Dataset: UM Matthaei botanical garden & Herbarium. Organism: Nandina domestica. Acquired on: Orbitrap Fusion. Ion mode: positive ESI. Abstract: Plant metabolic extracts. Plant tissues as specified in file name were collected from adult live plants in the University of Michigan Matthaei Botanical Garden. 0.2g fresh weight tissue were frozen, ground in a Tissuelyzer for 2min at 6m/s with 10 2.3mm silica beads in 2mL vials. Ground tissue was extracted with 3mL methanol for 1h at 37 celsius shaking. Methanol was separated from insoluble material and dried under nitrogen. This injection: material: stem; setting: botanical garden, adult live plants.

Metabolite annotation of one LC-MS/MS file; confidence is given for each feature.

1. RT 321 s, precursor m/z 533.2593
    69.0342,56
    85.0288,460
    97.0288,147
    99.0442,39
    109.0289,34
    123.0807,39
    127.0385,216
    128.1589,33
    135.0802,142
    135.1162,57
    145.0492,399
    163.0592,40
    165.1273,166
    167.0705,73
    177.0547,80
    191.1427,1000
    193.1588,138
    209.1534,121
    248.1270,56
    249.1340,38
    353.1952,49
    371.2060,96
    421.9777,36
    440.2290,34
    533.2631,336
Ion formula C25H41O12+; adduct and structure open. Confidence 0.98.
Peak formulas, by exact mass: 69.0342: C4H5O+ | 85.0288: C4H5O2+ | 97.0288: C5H5O2+ | 127.0385: C6H7O3+ | 135.0802: C9H11O+ | 135.1162: C10H15+ | 145.0492: C6H9O4+ | 163.0592: C6H11O5+ | 165.1273: C11H17O+ | 167.0705: C9H11O3+ | 191.1427: C13H19O+ | 193.1588: C13H21O+ | 209.1534: C13H21O2+ | 353.1952: C19H29O6+ | 371.2060: C19H31O7+ | 533.2631: C25H41O12+ (precursor)

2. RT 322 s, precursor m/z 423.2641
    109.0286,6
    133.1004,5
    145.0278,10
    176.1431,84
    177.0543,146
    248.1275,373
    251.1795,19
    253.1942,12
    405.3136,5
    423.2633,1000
C26H35N2O3+; most likely C26H34N2O3 as [M+H]+. No structure assigned. Likely class: Piperidines. Confidence 0.87.
Peak formulas, by exact mass: 176.1431: C12H18N+ | 248.1275: C14H18NO3+ | 251.1795: C19H23+ | 423.2633: C26H35N2O3+ (precursor)

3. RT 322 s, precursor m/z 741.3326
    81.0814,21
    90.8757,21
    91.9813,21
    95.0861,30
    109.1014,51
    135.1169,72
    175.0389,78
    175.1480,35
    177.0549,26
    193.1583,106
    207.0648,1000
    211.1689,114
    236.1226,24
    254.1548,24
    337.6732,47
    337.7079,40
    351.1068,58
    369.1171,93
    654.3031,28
Ion formula C36H53O16+; adduct and structure open. Confidence 0.99.
Peak formulas, by exact mass: 109.1014: C8H13+ | 135.1169: C10H15+ | 175.0389: C10H7O3+ | 193.1583: C13H21O+ | 207.0648: C11H11O4+ | 211.1689: C13H23O2+ | 351.1068: C17H19O8+ | 369.1171: C17H21O9+

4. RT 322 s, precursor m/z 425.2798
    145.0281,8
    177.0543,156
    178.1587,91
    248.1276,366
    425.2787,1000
Ion formula C26H37N2O3+; adduct and structure open. Confidence 0.98.
Peak formulas, by exact mass: 178.1587: C12H20N+ | 248.1276: C14H18NO3+ | 425.2787: C26H37N2O3+ (precursor)

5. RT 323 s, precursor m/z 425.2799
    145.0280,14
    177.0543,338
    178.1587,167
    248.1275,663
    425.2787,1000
Ion formula C26H37N2O3+; adduct and structure open. Confidence 0.98.
Peak formulas, by exact mass: 178.1587: C12H20N+ | 248.1275: C14H18NO3+ | 425.2787: C26H37N2O3+ (precursor)

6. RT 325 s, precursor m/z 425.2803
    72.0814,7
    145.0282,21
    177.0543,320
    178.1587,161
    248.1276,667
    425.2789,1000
Ion formula C26H37N2O3+; adduct and structure open. Confidence 0.98.
Peak formulas, by exact mass: 178.1587: C12H20N+ | 248.1276: C14H18NO3+ | 425.2789: C26H37N2O3+ (precursor)

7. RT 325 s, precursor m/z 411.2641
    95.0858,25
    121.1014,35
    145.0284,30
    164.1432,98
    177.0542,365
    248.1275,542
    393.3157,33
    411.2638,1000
Ion formula probably C25H35N2O3+. Confidence 0.51.
Peak formulas, by exact mass: 95.0858: C7H11+ | 121.1014: C9H13+ | 145.0284: C9H5O2+ | 164.1432: C11H18N+ | 248.1275: C14H18NO3+ | 411.2638: C25H35N2O3+ (precursor)

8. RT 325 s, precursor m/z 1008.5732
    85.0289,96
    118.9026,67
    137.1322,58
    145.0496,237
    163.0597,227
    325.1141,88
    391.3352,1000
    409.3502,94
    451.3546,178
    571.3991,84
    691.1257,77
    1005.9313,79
C49H86NO20+; most likely C49H82O20 as [M+NH4]+. No structure assigned. Likely class: Steroids and steroid derivatives. Confidence 0.95.
Peak formulas, by exact mass: 85.0289: C4H5O2+ | 137.1322: C10H17+ | 145.0496: C6H9O4+ | 163.0597: C6H11O5+ | 391.3352: C29H43+ | 571.3991: C35H55O6+

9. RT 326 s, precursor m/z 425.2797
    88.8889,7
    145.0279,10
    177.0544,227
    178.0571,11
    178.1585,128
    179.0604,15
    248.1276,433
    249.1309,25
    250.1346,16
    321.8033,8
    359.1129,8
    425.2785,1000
Ion formula C26H37N2O3+; adduct and structure open. Confidence 0.98.
Peak formulas, by exact mass: 178.1585: C12H20N+ | 248.1276: C14H18NO3+ | 425.2785: C26H37N2O3+ (precursor)

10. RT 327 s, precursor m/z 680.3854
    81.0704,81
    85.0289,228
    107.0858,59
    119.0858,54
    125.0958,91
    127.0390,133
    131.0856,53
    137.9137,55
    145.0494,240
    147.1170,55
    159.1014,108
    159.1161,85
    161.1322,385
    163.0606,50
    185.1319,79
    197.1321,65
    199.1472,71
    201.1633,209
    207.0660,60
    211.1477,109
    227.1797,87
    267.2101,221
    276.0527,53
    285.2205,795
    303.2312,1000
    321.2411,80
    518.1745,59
C32H58NO14+; most likely C32H54O14 as [M+NH4]+. No structure assigned. Likely class: Prenol lipids. Confidence 0.99.
Peak formulas, by exact mass: 81.0704: C6H9+ | 85.0289: C4H5O2+ | 107.0858: C8H11+ | 119.0858: C9H11+ | 125.0958: C8H13O+ | 127.0390: C6H7O3+ | 131.0856: C10H11+ | 145.0494: C6H9O4+ | 147.1170: C11H15+ | 159.1014: C8H15O3+ | 159.1161: C12H15+ | 161.1322: C12H17+ | 163.0606: C6H11O5+ | 185.1319: C14H17+ | 197.1321: C15H17+ | 199.1472: C15H19+ | 201.1633: C15H21+ | 211.1477: C16H19+ | 227.1797: C17H23+ | 267.2101: C20H27+ | 285.2205: C20H29O+ | 303.2312: C20H31O2+ | 321.2411: C20H33O3+

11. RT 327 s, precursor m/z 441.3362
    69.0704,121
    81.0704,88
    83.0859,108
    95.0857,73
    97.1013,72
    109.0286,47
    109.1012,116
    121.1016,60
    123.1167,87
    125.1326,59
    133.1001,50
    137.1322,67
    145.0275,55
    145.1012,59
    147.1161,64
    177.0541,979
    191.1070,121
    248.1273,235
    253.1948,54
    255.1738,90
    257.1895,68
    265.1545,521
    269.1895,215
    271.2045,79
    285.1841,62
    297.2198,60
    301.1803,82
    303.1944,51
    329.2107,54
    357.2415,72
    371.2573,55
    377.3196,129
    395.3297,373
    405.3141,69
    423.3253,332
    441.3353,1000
Ion formula C29H45O3+; adduct and structure open. Confidence 0.96.
Peak formulas, by exact mass: 69.0704: C5H9+ | 81.0704: C6H9+ | 83.0859: C6H11+ | 95.0857: C7H11+ | 97.1013: C7H13+ | 109.0286: C6H5O2+ | 109.1012: C8H13+ | 121.1016: C9H13+ | 123.1167: C9H15+ | 125.1326: C9H17+ | 133.1001: C10H13+ | 137.1322: C10H17+ | 145.0275: C9H5O2+ | 145.1012: C11H13+ | 147.1161: C11H15+ | 191.1070: C12H15O2+ | 253.1948: C19H25+ | 255.1738: C18H23O+ | 257.1895: C18H25O+ | 269.1895: C19H25O+ | 271.2045: C19H27O+ | 285.1841: C19H25O2+ | 301.1803: C19H25O3+ | 303.1944: C19H27O3+ | 329.2107: C21H29O3+ | 357.2415: C23H33O3+ (loss of C6H12) | 371.2573: C24H35O3+ (loss of C5H10) | 377.3196: C28H41+ (loss of CH2O2 + H2O) | 395.3297: C28H43O+ (loss of CH2O2) | 405.3141: C29H41O+ (loss of 2 H2O) | 423.3253: C29H43O2+ (loss of H2O) | 441.3353: C29H45O3+ (precursor)

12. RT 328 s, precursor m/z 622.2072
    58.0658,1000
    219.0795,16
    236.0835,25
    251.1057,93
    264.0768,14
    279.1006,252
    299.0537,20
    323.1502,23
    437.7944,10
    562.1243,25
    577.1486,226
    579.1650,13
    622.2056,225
No confident match or formula.

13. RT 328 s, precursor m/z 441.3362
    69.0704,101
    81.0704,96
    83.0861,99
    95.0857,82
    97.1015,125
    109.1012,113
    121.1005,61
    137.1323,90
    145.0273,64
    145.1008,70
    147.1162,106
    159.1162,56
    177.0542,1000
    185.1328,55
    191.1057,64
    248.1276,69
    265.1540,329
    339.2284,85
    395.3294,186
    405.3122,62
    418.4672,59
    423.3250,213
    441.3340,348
Ion formula C29H45O3+; adduct and structure open. Confidence 0.96.
Peak formulas, by exact mass: 69.0704: C5H9+ | 81.0704: C6H9+ | 83.0861: C6H11+ | 95.0857: C7H11+ | 97.1015: C7H13+ | 109.1012: C8H13+ | 121.1005: C9H13+ | 137.1323: C10H17+ | 145.0273: C9H5O2+ | 145.1008: C11H13+ | 147.1162: C11H15+ | 159.1162: C12H15+ | 185.1328: C14H17+ | 191.1057: C12H15O2+ | 395.3294: C28H43O+ (loss of CH2O2) | 423.3250: C29H43O2+ (loss of H2O) | 441.3340: C29H45O3+ (precursor)

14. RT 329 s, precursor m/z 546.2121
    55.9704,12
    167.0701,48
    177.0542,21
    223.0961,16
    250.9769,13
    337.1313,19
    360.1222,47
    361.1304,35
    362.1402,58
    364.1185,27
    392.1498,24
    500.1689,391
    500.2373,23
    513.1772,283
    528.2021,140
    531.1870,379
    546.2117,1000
Precursor ion composition C31H32NO8+; no structure assigned.
Peak formulas, by exact mass: 167.0701: C9H11O3+ | 360.1222: C22H18NO4+ | 364.1185: C21H18NO5+ | 392.1498: C23H22NO5+ | 500.1689: C29H26NO7+ (loss of C2H6O) | 513.1772: C30H27NO7+• | 528.2021: C31H30NO7+ (loss of H2O) | 531.1870: C30H29NO8+• | 546.2117: C31H32NO8+ (precursor)

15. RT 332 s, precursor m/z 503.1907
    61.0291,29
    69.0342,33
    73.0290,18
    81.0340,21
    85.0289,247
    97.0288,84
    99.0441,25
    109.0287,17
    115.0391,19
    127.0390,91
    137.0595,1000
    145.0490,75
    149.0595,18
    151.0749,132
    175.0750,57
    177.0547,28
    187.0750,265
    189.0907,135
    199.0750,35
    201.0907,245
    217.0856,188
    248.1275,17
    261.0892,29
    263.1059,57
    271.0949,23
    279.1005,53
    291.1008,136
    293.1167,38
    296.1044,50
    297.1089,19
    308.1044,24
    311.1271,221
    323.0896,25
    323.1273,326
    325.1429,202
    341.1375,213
Ion formula C26H31O10+; adduct and structure open. Confidence 0.99.
Peak formulas, by exact mass: 85.0289: C4H5O2+ | 97.0288: C5H5O2+ | 127.0390: C6H7O3+ | 137.0595: C8H9O2+ | 145.0490: C6H9O4+ | 151.0749: C9H11O2+ | 175.0750: C11H11O2+ | 187.0750: C12H11O2+ | 189.0907: C12H13O2+ | 201.0907: C13H13O2+ | 217.0856: C13H13O3+ | 263.1059: C18H15O2+ | 279.1005: C18H15O3+ | 291.1008: C19H15O3+ | 311.1271: C19H19O4+ | 323.1273: C20H19O4+ | 325.1429: C20H21O4+ | 341.1375: C20H21O5+

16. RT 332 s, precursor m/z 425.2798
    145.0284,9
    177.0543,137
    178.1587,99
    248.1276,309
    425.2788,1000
Ion formula C26H37N2O3+; adduct and structure open. Confidence 0.98.
Peak formulas, by exact mass: 178.1587: C12H20N+ | 248.1276: C14H18NO3+ | 425.2788: C26H37N2O3+ (precursor)

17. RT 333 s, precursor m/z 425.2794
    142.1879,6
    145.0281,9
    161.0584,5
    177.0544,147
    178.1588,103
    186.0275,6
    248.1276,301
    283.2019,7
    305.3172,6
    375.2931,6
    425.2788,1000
Ion formula C26H37N2O3+; adduct and structure open. Confidence 0.98.
Peak formulas, by exact mass: 178.1588: C12H20N+ | 248.1276: C14H18NO3+ | 425.2788: C26H37N2O3+ (precursor)

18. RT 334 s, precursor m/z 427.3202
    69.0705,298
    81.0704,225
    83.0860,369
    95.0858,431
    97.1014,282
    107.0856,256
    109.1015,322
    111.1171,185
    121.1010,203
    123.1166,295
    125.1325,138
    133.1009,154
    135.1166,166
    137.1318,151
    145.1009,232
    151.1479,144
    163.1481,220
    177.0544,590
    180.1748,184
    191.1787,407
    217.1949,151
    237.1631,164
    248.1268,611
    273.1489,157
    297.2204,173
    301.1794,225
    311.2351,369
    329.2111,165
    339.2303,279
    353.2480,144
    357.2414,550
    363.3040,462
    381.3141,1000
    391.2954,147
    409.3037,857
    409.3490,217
Ion formula C28H43O3+; adduct and structure open. Confidence 0.99.
Peak formulas, by exact mass: 69.0705: C5H9+ | 81.0704: C6H9+ | 83.0860: C6H11+ | 95.0858: C7H11+ | 97.1014: C7H13+ | 107.0856: C8H11+ | 109.1015: C8H13+ | 111.1171: C8H15+ | 121.1010: C9H13+ | 123.1166: C9H15+ | 125.1325: C9H17+ | 133.1009: C10H13+ | 135.1166: C10H15+ | 137.1318: C10H17+ | 145.1009: C11H13+ | 151.1479: C11H19+ | 163.1481: C12H19+ | 191.1787: C14H23+ | 217.1949: C16H25+ | 237.1631: C18H21+ | 273.1489: C17H21O3+ | 297.2204: C21H29O+ | 301.1794: C19H25O3+ | 329.2111: C21H29O3+ (loss of C7H14) | 339.2303: C23H31O2+ (loss of C5H12O) | 353.2480: C24H33O2+ (loss of C4H10O) | 357.2414: C23H33O3+ (loss of C5H10) | 363.3040: C27H39+ (loss of CH2O2 + H2O) | 381.3141: C27H41O+ (loss of CH2O2)
